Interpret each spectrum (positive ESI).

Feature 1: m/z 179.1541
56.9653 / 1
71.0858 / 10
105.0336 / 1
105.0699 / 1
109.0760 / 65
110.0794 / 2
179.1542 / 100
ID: Composition C11H19N2+; not identified further. Confidence 1.00. tR 70 s.
Peak assignments: 179.1542 = C11H19N2+ (precursor); 109.0760 = C6H9N2+ (C5H10 lost); 71.0858 = C5H11+ (C6H8N2 lost)

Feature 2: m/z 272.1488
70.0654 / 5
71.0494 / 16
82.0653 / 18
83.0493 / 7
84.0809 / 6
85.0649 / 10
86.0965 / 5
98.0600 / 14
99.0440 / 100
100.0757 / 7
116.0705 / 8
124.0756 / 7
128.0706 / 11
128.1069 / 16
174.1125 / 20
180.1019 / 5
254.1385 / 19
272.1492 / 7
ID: Composition C13H22NO5+; not identified further. Class: Carboxylic acids and derivatives. Confidence 0.99. tR 148 s.
Peak assignments: 272.1492 = C13H22NO5+ (precursor); 254.1385 = C13H20NO4+ (H2O lost); 180.1019 = C10H14NO2+ (C3H8O3 lost); 174.1125 = C8H16NO3+ (C5H6O2 lost); 128.1069 = C7H14NO+ (C6H8O4 lost); 128.0706 = C6H10NO2+ (C7H12O3 lost); 124.0756 = C7H10NO+ (C6H12O4 lost); 116.0705 = C5H10NO2+ (C8H12O3 lost); 100.0757 = C5H10NO+ (C8H12O4 lost); 99.0440 = C5H7O2+ (C8H15NO3 lost); 98.0600 = C5H8NO+ (C8H14O4 lost); 86.0965 = C5H12N+ (C8H10O5 lost); 85.0649 = C5H9O+ (C8H13NO4 lost); 84.0809 = C5H10N+ (C8H12O5 lost); 83.0493 = C5H7O+ (C8H15NO4 lost); 82.0653 = C5H8N+ (C8H14O5 lost); 71.0494 = C4H7O+; 70.0654 = C4H8N+

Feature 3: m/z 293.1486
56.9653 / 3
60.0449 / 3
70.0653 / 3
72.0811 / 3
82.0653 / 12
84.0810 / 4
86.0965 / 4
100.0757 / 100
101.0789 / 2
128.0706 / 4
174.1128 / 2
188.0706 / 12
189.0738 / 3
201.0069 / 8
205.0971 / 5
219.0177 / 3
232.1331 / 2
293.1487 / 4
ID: Likely formula C15H20N2O4 ([M+H]+, ion C15H21N2O4+). Class: Carboxylic acids and derivatives. Confidence 0.94. tR 106 s.
Peak assignments: 293.1487 = C15H21N2O4+ (precursor); 205.0971 = C11H13N2O2+ (C4H8O2 lost); 188.0706 = C11H10NO2+ (C4H11NO2 lost); 128.0706 = C6H10NO2+ (C9H11NO2 lost); 100.0757 = C5H10NO+ (C10H11NO3 lost); 82.0653 = C5H8N+

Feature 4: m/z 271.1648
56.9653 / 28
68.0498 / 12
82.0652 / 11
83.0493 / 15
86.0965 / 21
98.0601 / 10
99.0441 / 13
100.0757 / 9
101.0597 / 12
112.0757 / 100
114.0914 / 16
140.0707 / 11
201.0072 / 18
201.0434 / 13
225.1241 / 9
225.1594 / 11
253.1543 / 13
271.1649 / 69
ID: Likely formula C13H22N2O4 ([M+H]+, ion C13H23N2O4+). Confidence 0.77. tR 60 s.
Peak assignments: 271.1649 = C13H23N2O4+ (precursor); 253.1543 = C13H21N2O3+ (H2O lost); 225.1594 = C12H21N2O2+ (CH2O2 lost); 225.1241 = C11H17N2O3+ (C2H6O lost); 140.0707 = C7H10NO2+ (C6H13NO2 lost); 114.0914 = C6H12NO+ (C7H11NO3 lost); 112.0757 = C6H10NO+ (C7H13NO3 lost); 101.0597 = C5H9O2+ (C8H14N2O2 lost); 100.0757 = C5H10NO+ (C8H13NO3 lost); 99.0441 = C5H7O2+ (C8H16N2O2 lost); 98.0601 = C5H8NO+ (C8H15NO3 lost); 86.0965 = C5H12N+ (C8H11NO4 lost); 83.0493 = C5H7O+ (C8H16N2O3 lost); 82.0652 = C5H8N+ (C8H15NO4 lost); 68.0498 = C4H6N+

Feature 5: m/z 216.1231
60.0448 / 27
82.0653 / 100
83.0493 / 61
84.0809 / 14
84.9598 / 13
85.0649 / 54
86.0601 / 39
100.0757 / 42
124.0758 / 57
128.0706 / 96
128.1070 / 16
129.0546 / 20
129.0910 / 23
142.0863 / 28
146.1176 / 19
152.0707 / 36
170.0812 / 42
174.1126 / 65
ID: Composition C10H18NO4+; not identified further. Class: Carboxylic acids and derivatives. Confidence 1.00. tR 77 s.
Peak assignments: 174.1126 = C8H16NO3+ (C2H2O lost); 170.0812 = C8H12NO3+ (C2H6O lost); 152.0707 = C8H10NO2+ (C2H8O2 lost); 146.1176 = C7H16NO2+ (C3H2O2 lost); 142.0863 = C7H12NO2+ (C3H6O2 lost); 129.0910 = C7H13O2+ (C3H5NO2 lost); 129.0546 = C6H9O3+ (C4H9NO lost); 128.1070 = C7H14NO+ (C3H4O3 lost); 128.0706 = C6H10NO2+ (C4H8O2 lost); 124.0758 = C7H10NO+ (C3H8O3 lost); 100.0757 = C5H10NO+ (C5H8O3 lost); 86.0601 = C4H8NO+ (C6H10O3 lost); 85.0649 = C5H9O+ (C5H9NO3 lost); 84.0809 = C5H10N+ (C5H8O4 lost); 83.0493 = C5H7O+ (C5H11NO3 lost); 82.0653 = C5H8N+ (C5H10O4 lost); 60.0448 = C2H6NO+ (C8H12O3 lost)

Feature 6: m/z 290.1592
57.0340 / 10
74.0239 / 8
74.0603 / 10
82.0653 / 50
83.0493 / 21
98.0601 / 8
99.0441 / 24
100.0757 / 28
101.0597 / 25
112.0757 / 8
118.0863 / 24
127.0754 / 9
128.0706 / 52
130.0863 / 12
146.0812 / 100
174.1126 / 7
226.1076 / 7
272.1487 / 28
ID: Likely formula C13H23NO6 ([M+H]+, ion C13H24NO6+). Confidence 0.85. tR 59 s.
Peak assignments: 272.1487 = C13H22NO5+ (H2O lost); 226.1076 = C11H16NO4+ (C2H8O2 lost); 174.1126 = C8H16NO3+ (C5H8O3 lost); 146.0812 = C6H12NO3+ (C7H12O3 lost); 130.0863 = C6H12NO2+ (C7H12O4 lost); 128.0706 = C6H10NO2+ (C7H14O4 lost); 127.0754 = C7H11O2+ (C6H13NO4 lost); 118.0863 = C5H12NO2+ (C8H12O4 lost); 112.0757 = C6H10NO+ (C7H14O5 lost); 101.0597 = C5H9O2+ (C8H15NO4 lost); 100.0757 = C5H10NO+ (C8H14O5 lost); 99.0441 = C5H7O2+ (C8H17NO4 lost); 98.0601 = C5H8NO+ (C8H16O5 lost); 83.0493 = C5H7O+; 82.0653 = C5H8N+; 74.0603 = C3H8NO+; 74.0239 = C2H4NO2+; 57.0340 = C3H5O+

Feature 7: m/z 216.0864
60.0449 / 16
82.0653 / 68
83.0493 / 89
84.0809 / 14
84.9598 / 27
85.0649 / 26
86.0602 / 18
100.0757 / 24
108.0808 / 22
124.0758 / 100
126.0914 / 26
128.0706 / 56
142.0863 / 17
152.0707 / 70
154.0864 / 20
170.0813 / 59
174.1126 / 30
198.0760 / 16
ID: Likely formula C9H13NO5 ([M+H]+, ion C9H14NO5+). Confidence 0.84. tR 75 s.
Ranked candidates for C9H13NO5 [M+H]+: CC(NC(=O)CC=CCC(=O)O)C(=O)O (in silico) (0.12); 2-[[(E)-4-oxopent-2-en-2-yl]amino]butanedioic acid, CC(=O)C=C(C)NC(CC(=O)O)C(=O)O (0.03); none of these (0.85)
Peak assignments: 198.0760 = C9H12NO4+ (H2O lost); 170.0813 = C8H12NO3+ (CH2O2 lost); 154.0864 = C8H12NO2+ (CH2O3 lost); 152.0707 = C8H10NO2+ (CH2O2 + H2O lost); 142.0863 = C7H12NO2+ (C2H2O3 lost); 128.0706 = C6H10NO2+ (C3H4O3 lost); 126.0914 = C7H12NO+ (C2H2O4 lost); 124.0758 = C7H10NO+ (C2H4O4 lost); 108.0808 = C7H10N+ (C2H4O5 lost); 100.0757 = C5H10NO+ (C4H4O4 lost); 86.0602 = C4H8NO+ (C5H6O4 lost); 85.0649 = C5H9O+ (C4H5NO4 lost); 84.0809 = C5H10N+ (C4H4O5 lost); 83.0493 = C5H7O+ (C4H7NO4 lost); 82.0653 = C5H8N+ (C4H6O5 lost); 60.0449 = C2H6NO+ (C7H8O4 lost)

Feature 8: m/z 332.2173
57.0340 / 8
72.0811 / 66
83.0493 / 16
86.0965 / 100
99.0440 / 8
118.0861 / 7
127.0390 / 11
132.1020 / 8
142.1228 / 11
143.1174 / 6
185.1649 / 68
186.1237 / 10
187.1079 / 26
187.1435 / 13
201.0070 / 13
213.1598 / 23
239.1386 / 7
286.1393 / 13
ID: Likely formula C15H29N3O5 ([M+H]+, ion C15H30N3O5+). Confidence 0.95. tR 51 s.
Peak assignments: 239.1386 = C12H19N2O3+ (C3H11NO2 lost); 213.1598 = C11H21N2O2+ (C4H9NO3 lost); 187.1435 = C9H19N2O2+ (C6H11NO3 lost); 187.1079 = C8H15N2O3+ (C7H15NO2 lost); 186.1237 = C8H16N3O2+ (C7H14O3 lost); 185.1649 = C10H21N2O+ (C5H9NO4 lost); 143.1174 = C7H15N2O+ (C8H15NO4 lost); 142.1228 = C8H16NO+ (C7H14N2O4 lost); 132.1020 = C6H14NO2+; 127.0390 = C6H7O3+; 118.0861 = C5H12NO2+; 99.0440 = C5H7O2+; 86.0965 = C5H12N+; 83.0493 = C5H7O+; 72.0811 = C4H10N+; 57.0340 = C3H5O+

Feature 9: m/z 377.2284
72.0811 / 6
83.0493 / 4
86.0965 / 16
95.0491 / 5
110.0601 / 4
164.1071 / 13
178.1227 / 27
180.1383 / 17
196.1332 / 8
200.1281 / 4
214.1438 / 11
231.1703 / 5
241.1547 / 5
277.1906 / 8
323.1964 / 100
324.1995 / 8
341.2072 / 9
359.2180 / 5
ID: Likely formula C17H32N2O7 ([M+H]+, ion C17H33N2O7+). Confidence 0.87. tR 98 s.
Peak assignments: 359.2180 = C17H31N2O6+ (H2O lost); 341.2072 = C17H29N2O5+ (2 H2O lost); 323.1964 = C17H27N2O4+ (3 H2O lost); 277.1906 = C16H25N2O2+ (CH8O5 lost); 241.1547 = C12H21N2O3+ (C5H12O4 lost); 231.1703 = C11H23N2O3+ (C6H10O4 lost); 214.1438 = C11H20NO3+ (C6H13NO4 lost); 200.1281 = C10H18NO3+ (C7H15NO4 lost); 196.1332 = C11H18NO2+ (C6H15NO5 lost); 180.1383 = C11H18NO+ (C6H15NO6 lost); 178.1227 = C11H16NO+ (C6H17NO6 lost); 164.1071 = C10H14NO+; 110.0601 = C6H8NO+; 95.0491 = C6H7O+; 86.0965 = C5H12N+; 72.0811 = C4H10N+

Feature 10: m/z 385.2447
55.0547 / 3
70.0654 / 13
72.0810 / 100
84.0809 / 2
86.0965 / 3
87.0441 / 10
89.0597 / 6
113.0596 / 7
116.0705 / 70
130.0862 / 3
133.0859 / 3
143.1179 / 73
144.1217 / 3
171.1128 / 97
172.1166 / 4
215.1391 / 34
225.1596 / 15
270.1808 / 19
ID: Likely formula C18H32N4O5 ([M+H]+, ion C18H33N4O5+). Confidence 0.99. tR 136 s.
Peak assignments: 270.1808 = C13H24N3O3+ (C5H9NO2 lost); 225.1596 = C12H21N2O2+ (C6H12N2O3 lost); 215.1391 = C10H19N2O3+ (C8H14N2O2 lost); 171.1128 = C8H15N2O2+; 143.1179 = C7H15N2O+; 116.0705 = C5H10NO2+; 113.0596 = C6H9O2+; 87.0441 = C4H7O2+; 72.0810 = C4H10N+; 70.0654 = C4H8N+

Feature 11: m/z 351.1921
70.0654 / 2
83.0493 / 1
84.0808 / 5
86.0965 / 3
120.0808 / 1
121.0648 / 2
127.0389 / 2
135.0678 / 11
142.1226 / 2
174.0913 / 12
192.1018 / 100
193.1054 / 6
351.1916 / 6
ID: Level 3: related to the [M+H]+ ion of H-Tyr-Leu-OH, CC(C)CC(NC(=O)C(N)Cc1ccc(O)cc1)C(=O)O, with +C3H4O (+56.0262 Da). Likely C18H26N2O5, observed as [M+H]+. Treat the relationship as a lead only. tR 147 s.
Peak assignments: 351.1916 = C18H27N2O5+ (precursor); 192.1018 = C11H14NO2+ (C7H13NO3 lost); 142.1226 = C8H16NO+; 121.0648 = C8H9O+; 120.0808 = C8H10N+; 86.0965 = C5H12N+; 84.0808 = C5H10N+; 70.0654 = C4H8N+

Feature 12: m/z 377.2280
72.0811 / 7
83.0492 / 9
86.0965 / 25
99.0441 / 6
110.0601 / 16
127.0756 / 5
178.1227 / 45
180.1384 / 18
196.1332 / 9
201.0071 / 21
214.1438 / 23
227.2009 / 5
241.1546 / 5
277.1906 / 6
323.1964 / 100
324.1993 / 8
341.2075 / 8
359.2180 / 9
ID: Likely formula C17H32N2O7 ([M+H]+, ion C17H33N2O7+). Confidence 0.87. tR 67 s.
Peak assignments: 359.2180 = C17H31N2O6+ (H2O lost); 341.2075 = C17H29N2O5+ (2 H2O lost); 323.1964 = C17H27N2O4+ (3 H2O lost); 277.1906 = C16H25N2O2+ (CH8O5 lost); 241.1546 = C12H21N2O3+ (C5H12O4 lost); 227.2009 = C14H27O2+ (C3H6N2O5 lost); 214.1438 = C11H20NO3+ (C6H13NO4 lost); 196.1332 = C11H18NO2+ (C6H15NO5 lost); 180.1384 = C11H18NO+ (C6H15NO6 lost); 178.1227 = C11H16NO+ (C6H17NO6 lost); 127.0756 = C7H11O2+; 110.0601 = C6H8NO+; 99.0441 = C5H7O2+; 86.0965 = C5H12N+; 83.0492 = C5H7O+; 72.0811 = C4H10N+

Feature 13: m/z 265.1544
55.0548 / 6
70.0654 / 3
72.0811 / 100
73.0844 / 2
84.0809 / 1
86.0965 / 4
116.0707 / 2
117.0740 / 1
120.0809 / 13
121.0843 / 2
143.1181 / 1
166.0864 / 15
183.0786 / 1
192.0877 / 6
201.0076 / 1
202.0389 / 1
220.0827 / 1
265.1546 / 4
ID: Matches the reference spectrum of Valylphenylalanine. Formula C14H20N2O3, ion [M+H]+, structure C(N)(C(=O)NC(Cc1ccccc1)C(=O)O)C(C)C. (Organic acids and derivatives / Carboxylic acids and derivatives). tR 113 s.
Peak assignments: 265.1546 = C14H21N2O3+ (precursor); 166.0864 = C9H12NO2+ (*NC(Cc1ccccc1)C(=O)O); 120.0809 = C8H10N+ phenylalanine immonium; 116.0707 = C5H10NO2+ (C9H11NO lost); 86.0965 = C5H12N+ (C9H9NO3 lost); 84.0809 = C5H10N+ (C9H11NO3 lost); 72.0811 = C4H10N+ valine immonium; 70.0654 = C4H8N+ (C10H13NO3 lost); 55.0548 = C4H7+

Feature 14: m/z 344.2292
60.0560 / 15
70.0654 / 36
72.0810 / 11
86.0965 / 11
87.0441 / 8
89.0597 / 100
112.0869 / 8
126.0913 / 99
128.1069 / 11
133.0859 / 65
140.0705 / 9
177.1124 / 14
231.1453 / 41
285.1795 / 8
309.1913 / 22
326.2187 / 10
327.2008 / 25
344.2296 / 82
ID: Likely formula C15H29N5O4 ([M+H]+, ion C15H30N5O4+). Confidence 0.85. tR 148 s.
Ranked candidates for C15H29N5O4 [M+H]+: CCC(=O)NC(CCCNC(=N)N)C(=O)NC(CC(C)C)C(=O)O (in silico) (0.09); CCC(=O)NC(CCCNC(=N)N)C(=O)NC(C(=O)O)C(C)CC (in silico) (0.04); none of these (0.87)
Peak assignments: 344.2296 = C15H30N5O4+ (precursor); 326.2187 = C15H28N5O3+ (H2O lost); 309.1913 = C15H25N4O3+ (H2O + NH3 lost); 231.1453 = C9H19N4O3+ (C6H11NO lost); 140.0705 = C7H10NO2+; 128.1069 = C7H14NO+; 126.0913 = C7H12NO+; 112.0869 = C5H10N3+; 87.0441 = C4H7O2+; 86.0965 = C5H12N+; 72.0810 = C4H10N+; 70.0654 = C4H8N+

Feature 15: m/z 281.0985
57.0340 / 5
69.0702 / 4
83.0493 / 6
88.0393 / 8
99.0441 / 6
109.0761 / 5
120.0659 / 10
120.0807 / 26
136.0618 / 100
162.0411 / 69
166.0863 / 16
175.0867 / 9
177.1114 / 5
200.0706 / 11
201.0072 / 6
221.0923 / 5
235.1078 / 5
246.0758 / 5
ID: Likely formula C10H12N6O4 ([M+H]+, ion C10H13N6O4+). Confidence 0.97. tR 51 s.
Ranked candidates for C10H12N6O4 [M+H]+: 3-hydroxy-2-(7H-purin-6-ylcarbamoylamino)butanoic acid, CC(O)C(NC(=O)Nc1ncnc2nc[nH]c12)C(=O)O (0.47); none of these (0.53)
Peak assignments: 162.0411 = C6H4N5O+ (C4H9NO3 lost); 136.0618 = C5H6N5+ (C5H7NO4 lost); 120.0659 = C4H10NO3+ (C6H3N5O lost); 109.0761 = C6H9N2+ (C4H4N4O4 lost); 99.0441 = C5H7O2+ (C5H6N6O2 lost); 88.0393 = C3H6NO2+ (C7H7N5O2 lost); 83.0493 = C5H7O+ (C5H6N6O3 lost); 69.0702 = C5H9+; 57.0340 = C3H5O+

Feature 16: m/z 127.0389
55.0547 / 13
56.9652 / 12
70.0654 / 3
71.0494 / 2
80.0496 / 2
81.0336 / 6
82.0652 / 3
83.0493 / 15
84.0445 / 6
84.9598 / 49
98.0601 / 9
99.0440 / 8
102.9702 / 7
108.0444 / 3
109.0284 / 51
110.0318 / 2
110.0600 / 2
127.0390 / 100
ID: Composition C6H7O3+; not identified further. Confidence 1.00. tR 45 s.
Peak assignments: 127.0390 = C6H7O3+ (precursor); 109.0284 = C6H5O2+ (H2O lost); 99.0440 = C5H7O2+ (CO lost); 83.0493 = C5H7O+ (CO2 lost); 81.0336 = C5H5O+ (CH2O2 lost); 55.0547 = C4H7+ (C2O3 lost)

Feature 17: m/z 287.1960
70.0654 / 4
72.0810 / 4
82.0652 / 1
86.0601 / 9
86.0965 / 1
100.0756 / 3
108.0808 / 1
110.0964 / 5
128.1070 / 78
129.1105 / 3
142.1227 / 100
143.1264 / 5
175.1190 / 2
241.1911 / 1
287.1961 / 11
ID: Likely formula C14H26N2O4 ([M+H]+, ion C14H27N2O4+). Class: Carboxylic acids and derivatives. Confidence 0.95. tR 104 s.
Peak assignments: 287.1961 = C14H27N2O4+ (precursor); 142.1227 = C8H16NO+ (C6H11NO3 lost); 128.1070 = C7H14NO+ (C7H13NO3 lost); 110.0964 = C7H12N+ (C7H15NO4 lost); 86.0601 = C4H8NO+; 72.0810 = C4H10N+

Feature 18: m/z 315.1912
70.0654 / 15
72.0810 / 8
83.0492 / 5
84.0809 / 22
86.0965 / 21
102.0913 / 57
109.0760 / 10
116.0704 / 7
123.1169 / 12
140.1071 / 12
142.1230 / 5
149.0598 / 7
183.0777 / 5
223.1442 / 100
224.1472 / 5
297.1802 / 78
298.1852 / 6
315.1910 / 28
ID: Ion formula probably C15H27N2O5+. Confidence 0.69. tR 130 s.
Peak assignments: 315.1910 = C15H27N2O5+ (precursor); 297.1802 = C15H25N2O4+ (H2O lost); 223.1442 = C12H19N2O2+ (C3H8O3 lost); 149.0598 = C9H9O2+ (C6H18N2O3 lost); 142.1230 = C8H16NO+ (C7H11NO4 lost); 140.1071 = C8H14NO+ (C7H13NO4 lost); 123.1169 = C9H15+ (C6H12N2O5 lost); 116.0704 = C5H10NO2+ (C10H17NO3 lost); 109.0760 = C6H9N2+; 102.0913 = C5H12NO+; 86.0965 = C5H12N+; 84.0809 = C5H10N+; 83.0492 = C5H7O+; 72.0810 = C4H10N+; 70.0654 = C4H8N+

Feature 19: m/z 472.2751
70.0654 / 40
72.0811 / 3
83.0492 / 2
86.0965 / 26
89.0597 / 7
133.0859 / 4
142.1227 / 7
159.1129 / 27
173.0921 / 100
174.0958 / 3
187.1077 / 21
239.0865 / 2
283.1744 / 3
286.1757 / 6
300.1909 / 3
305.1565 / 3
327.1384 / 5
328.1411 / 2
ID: Likely formula C21H37N5O7 ([M+H]+, ion C21H38N5O7+). Confidence 0.98. tR 148 s.
Peak assignments: 286.1757 = C13H24N3O4+ (C8H14N2O3 lost); 187.1077 = C8H15N2O3+; 173.0921 = C7H13N2O3+; 159.1129 = C7H15N2O2+; 142.1227 = C8H16NO+; 89.0597 = C4H9O2+; 86.0965 = C5H12N+; 70.0654 = C4H8N+

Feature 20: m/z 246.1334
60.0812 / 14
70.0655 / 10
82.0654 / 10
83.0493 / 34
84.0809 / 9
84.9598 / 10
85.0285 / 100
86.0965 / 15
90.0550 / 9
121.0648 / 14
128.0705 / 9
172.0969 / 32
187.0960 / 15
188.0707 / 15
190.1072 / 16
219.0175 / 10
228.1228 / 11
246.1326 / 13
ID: [M+H]+ of CAR 4:1;O, C11H19NO5 (rule-based lipid annotation). tR 82 s.
Peak assignments: 246.1326 = C11H20NO5+ (precursor); 228.1228 = C11H18NO4+ (H2O lost); 190.1072 = C8H16NO4+ (C3H4O lost); 187.0960 = C9H15O4+ (C2H5NO lost); 172.0969 = C8H14NO3+ (C3H6O2 lost); 128.0705 = C6H10NO2+ (C5H10O3 lost); 121.0648 = C8H9O+ (C3H11NO4 lost); 90.0550 = C3H8NO2+ (C8H12O3 lost); 86.0965 = C5H12N+ (C6H8O5 lost); 85.0285 = C4H5O2+ (C7H15NO3 lost); 84.0809 = C5H10N+ (C6H10O5 lost); 83.0493 = C5H7O+ (C6H13NO4 lost); 82.0654 = C5H8N+ (C6H12O5 lost); 70.0655 = C4H8N+ (C7H12O5 lost); 60.0812 = C3H10N+ (C8H10O5 lost)

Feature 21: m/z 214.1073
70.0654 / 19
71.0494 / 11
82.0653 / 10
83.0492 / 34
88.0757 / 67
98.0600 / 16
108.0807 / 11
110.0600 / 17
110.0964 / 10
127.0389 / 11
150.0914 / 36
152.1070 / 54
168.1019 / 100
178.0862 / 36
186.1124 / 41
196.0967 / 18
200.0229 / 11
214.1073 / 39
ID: Likely formula C10H15NO4 ([M+H]+, ion C10H16NO4+). Confidence 0.79. tR 118 s.
Peak assignments: 214.1073 = C10H16NO4+ (precursor); 196.0967 = C10H14NO3+ (H2O lost); 186.1124 = C9H16NO3+ (CO lost); 178.0862 = C10H12NO2+ (2 H2O lost); 168.1019 = C9H14NO2+ (CH2O2 lost); 152.1070 = C9H14NO+ (CH2O3 lost); 150.0914 = C9H12NO+ (CH2O2 + H2O lost); 127.0389 = C6H7O3+ (C4H9NO lost); 110.0964 = C7H12N+ (C3H4O4 lost); 110.0600 = C6H8NO+ (C4H8O3 lost); 108.0807 = C7H10N+ (C3H6O4 lost); 98.0600 = C5H8NO+ (C5H8O3 lost); 88.0757 = C4H10NO+ (C6H6O3 lost); 83.0492 = C5H7O+ (C5H9NO3 lost); 82.0653 = C5H8N+ (C5H8O4 lost); 71.0494 = C4H7O+ (C6H9NO3 lost); 70.0654 = C4H8N+ (C6H8O4 lost)

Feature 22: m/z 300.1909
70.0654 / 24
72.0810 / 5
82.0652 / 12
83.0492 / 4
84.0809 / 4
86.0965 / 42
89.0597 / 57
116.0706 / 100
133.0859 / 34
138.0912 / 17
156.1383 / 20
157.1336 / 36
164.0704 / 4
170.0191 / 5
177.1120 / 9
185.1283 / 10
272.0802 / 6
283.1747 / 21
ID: Likely formula C14H25N3O4 ([M+H]+, ion C14H26N3O4+). Class: Carboxylic acids and derivatives. Confidence 0.96. tR 119 s.
Ranked candidates for C14H25N3O4 [M+H]+: Ala-Ile-Pro, CCC(C)C(NC(=O)C(C)N)C(=O)N1CCCC1C(=O)O (0.07); Leu-Ala-Pro, CC(C)CC(N)C(=O)NC(C)C(=O)N1CCCC1C(=O)O (0.07); Ala-Leu-Pro, CC(C)CC(NC(=O)C(C)N)C(=O)N1CCCC1C(=O)O (0.03); Ile-Ala-Pro, CCC(C)C(N)C(=O)NC(C)C(=O)N1CCCC1C(=O)O (0.03); none of these (0.80)
Peak assignments: 185.1283 = C9H17N2O2+ (C5H9NO2 lost); 157.1336 = C8H17N2O+ (C6H9NO3 lost); 156.1383 = C9H18NO+ (C5H8N2O3 lost); 138.0912 = C8H12NO+ (C6H14N2O3 lost); 116.0706 = C5H10NO2+ (C9H16N2O2 lost); 86.0965 = C5H12N+; 84.0809 = C5H10N+; 83.0492 = C5H7O+; 82.0652 = C5H8N+; 72.0810 = C4H10N+; 70.0654 = C4H8N+

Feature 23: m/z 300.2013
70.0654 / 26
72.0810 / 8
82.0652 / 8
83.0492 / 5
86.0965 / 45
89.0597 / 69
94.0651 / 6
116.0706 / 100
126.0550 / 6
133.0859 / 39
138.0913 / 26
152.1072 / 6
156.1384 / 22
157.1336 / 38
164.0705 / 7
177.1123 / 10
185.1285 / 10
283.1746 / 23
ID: Composition C12H30NO7+; not identified further. Class: Organooxygen compounds. Confidence 0.99. tR 120 s.
Peak assignments: 283.1746 = C12H27O7+ (NH3 lost); 156.1384 = C9H18NO+ (C3H12O6 lost); 152.1072 = C9H14NO+ (C3H16O6 lost); 89.0597 = C4H9O2+; 83.0492 = C5H7O+

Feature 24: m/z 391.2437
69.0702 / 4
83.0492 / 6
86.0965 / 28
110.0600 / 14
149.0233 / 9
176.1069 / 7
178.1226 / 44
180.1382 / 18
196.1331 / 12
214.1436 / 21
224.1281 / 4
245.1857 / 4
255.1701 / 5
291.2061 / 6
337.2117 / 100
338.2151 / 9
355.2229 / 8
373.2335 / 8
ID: Likely formula C18H34N2O7 ([M+H]+, ion C18H35N2O7+). Class: Carboxylic acids and derivatives. Confidence 0.94. tR 139 s.
Peak assignments: 373.2335 = C18H33N2O6+ (H2O lost); 355.2229 = C18H31N2O5+ (2 H2O lost); 337.2117 = C18H29N2O4+ (3 H2O lost); 291.2061 = C17H27N2O2+ (CH8O5 lost); 255.1701 = C13H23N2O3+ (C5H12O4 lost); 245.1857 = C12H25N2O3+ (C6H10O4 lost); 214.1436 = C11H20NO3+ (C7H15NO4 lost); 196.1331 = C11H18NO2+ (C7H17NO5 lost); 180.1382 = C11H18NO+; 178.1226 = C11H16NO+; 176.1069 = C11H14NO+; 149.0233 = C8H5O3+; 110.0600 = C6H8NO+; 86.0965 = C5H12N+; 83.0492 = C5H7O+

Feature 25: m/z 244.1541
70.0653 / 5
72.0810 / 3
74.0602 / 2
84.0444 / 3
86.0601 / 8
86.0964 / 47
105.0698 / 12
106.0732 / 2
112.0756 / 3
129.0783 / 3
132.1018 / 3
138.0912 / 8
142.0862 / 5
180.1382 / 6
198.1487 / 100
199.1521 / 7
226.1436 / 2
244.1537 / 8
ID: Composition C12H22NO4+; not identified further. Class: Carboxylic acids and derivatives. Confidence 1.00. tR 121 s.
Peak assignments: 244.1537 = C12H22NO4+ (precursor); 198.1487 = C11H20NO2+ (CH2O2 lost); 180.1382 = C11H18NO+ (CH2O2 + H2O lost); 142.0862 = C7H12NO2+ (C5H10O2 lost); 138.0912 = C8H12NO+ (C4H10O3 lost); 105.0698 = C8H9+ (C4H13NO4 lost); 86.0964 = C5H12N+ (C7H10O4 lost); 86.0601 = C4H8NO+ (C8H14O3 lost); 70.0653 = C4H8N+ (C8H14O4 lost)

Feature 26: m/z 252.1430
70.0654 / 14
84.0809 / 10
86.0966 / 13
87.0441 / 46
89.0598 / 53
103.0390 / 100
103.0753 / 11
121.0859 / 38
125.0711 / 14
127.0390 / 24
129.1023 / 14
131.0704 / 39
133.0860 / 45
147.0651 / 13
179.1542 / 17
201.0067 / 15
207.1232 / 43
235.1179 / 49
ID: Likely formula C10H18O6 ([M+NH4]+, ion C10H22NO6+). Confidence 0.93. tR 83 s.
Ranked candidates for C10H18O6 [M+NH4]+: O=C1COCCOCCOCCOCCO1 (in silico) (0.15); none of these (0.85)
Peak assignments: 235.1179 = C10H19O6+ (NH3 lost); 207.1232 = C9H19O5+ (CH3NO lost); 147.0651 = C6H11O4+ (C4H11NO2 lost); 131.0704 = C6H11O3+ (C4H11NO3 lost); 127.0390 = C6H7O3+ (C4H15NO3 lost); 121.0859 = C5H13O3+ (C5H9NO3 lost); 103.0753 = C5H11O2+ (C5H11NO4 lost); 103.0390 = C4H7O3+ (C6H15NO3 lost); 89.0598 = C4H9O2+ (C6H13NO4 lost); 87.0441 = C4H7O2+ (C6H15NO4 lost)

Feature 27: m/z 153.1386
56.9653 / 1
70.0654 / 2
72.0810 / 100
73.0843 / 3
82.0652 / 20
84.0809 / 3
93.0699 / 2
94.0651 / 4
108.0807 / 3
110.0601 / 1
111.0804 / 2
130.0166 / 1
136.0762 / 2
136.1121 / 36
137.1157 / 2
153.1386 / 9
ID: Composition C9H17N2+; not identified further. Confidence 1.00. tR 134 s.
Peak assignments: 153.1386 = C9H17N2+ (precursor); 136.1121 = C9H14N+ (NH3 lost); 82.0652 = C5H8N+ (C4H9N lost); 72.0810 = C4H10N+ (C5H7N lost)

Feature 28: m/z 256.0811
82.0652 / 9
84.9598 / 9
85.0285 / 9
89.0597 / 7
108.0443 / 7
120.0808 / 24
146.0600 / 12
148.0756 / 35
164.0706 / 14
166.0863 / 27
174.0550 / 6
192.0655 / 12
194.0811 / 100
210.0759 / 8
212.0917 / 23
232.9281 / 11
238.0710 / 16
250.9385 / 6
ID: Likely formula C11H13NO6 ([M+H]+, ion C11H14NO6+). Confidence 0.94. tR 142 s.
Ranked candidates for C11H13NO6 [M+H]+: O=Cc1ccc(CO)n1C(CCC(=O)O)C(=O)O (in silico) (0.15); 1,2-bis(2-carboxyethenyl)pyrrolidine-2-carboxylic acid, O=C(O)C=CN1CCCC1(C=CC(=O)O)C(=O)O (0.06); 3-[2-formyl-5-(hydroxymethyl)pyrrol-1-yl]pentanedioic acid, O=Cc1ccc(CO)n1C(CC(=O)O)CC(=O)O (0.06); Cc1ncc(CC(C(=O)O)C(=O)O)c(CO)c1O (0.05); none of these (0.68)
Peak assignments: 238.0710 = C11H12NO5+ (H2O lost); 212.0917 = C10H14NO4+ (CO2 lost); 210.0759 = C10H12NO4+ (CH2O2 lost); 194.0811 = C10H12NO3+ (CH2O3 lost); 192.0655 = C10H10NO3+ (CH2O2 + H2O lost); 174.0550 = C10H8NO2+ (CH6O4 lost); 166.0863 = C9H12NO2+ (C2H2O4 lost); 164.0706 = C9H10NO2+ (C2H4O4 lost); 148.0756 = C9H10NO+ (C2H4O5 lost); 146.0600 = C9H8NO+ (C2H6O5 lost); 120.0808 = C8H10N+ (C3H4O6 lost); 108.0443 = C6H6NO+ (C5H8O5 lost); 89.0597 = C4H9O2+ (C7H5NO4 lost); 85.0285 = C4H5O2+ (C7H9NO4 lost); 82.0652 = C5H8N+ (C6H6O6 lost)

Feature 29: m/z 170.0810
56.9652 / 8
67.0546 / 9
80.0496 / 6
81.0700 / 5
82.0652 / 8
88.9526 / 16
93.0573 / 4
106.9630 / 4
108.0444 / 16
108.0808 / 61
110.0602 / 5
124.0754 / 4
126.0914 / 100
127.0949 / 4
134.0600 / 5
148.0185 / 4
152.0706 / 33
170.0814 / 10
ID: Likely formula C8H11NO3 ([M+H]+, ion C8H12NO3+). Confidence 0.99. tR 142 s.
Peak assignments: 170.0814 = C8H12NO3+ (precursor); 152.0706 = C8H10NO2+ (H2O lost); 134.0600 = C8H8NO+ (2 H2O lost); 126.0914 = C7H12NO+ (CO2 lost); 110.0602 = C6H8NO+ (C2H4O2 lost); 108.0808 = C7H10N+ (CH2O3 lost); 108.0444 = C6H6NO+ (C2H6O2 lost); 82.0652 = C5H8N+ (C3H4O3 lost); 81.0700 = C6H9+ (C2H3NO3 lost); 80.0496 = C5H6N+ (C3H6O3 lost); 67.0546 = C5H7+ (C3H5NO3 lost)

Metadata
Sample origin: Homo sapiens
MS platform: Q Exactive
Study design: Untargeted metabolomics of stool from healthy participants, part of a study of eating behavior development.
Extract: ethanol-water (9:1)
Method: C18 RP-UHPLC, Q Exactive, positive mode
Clinical group: healthy
Material: stool
Study: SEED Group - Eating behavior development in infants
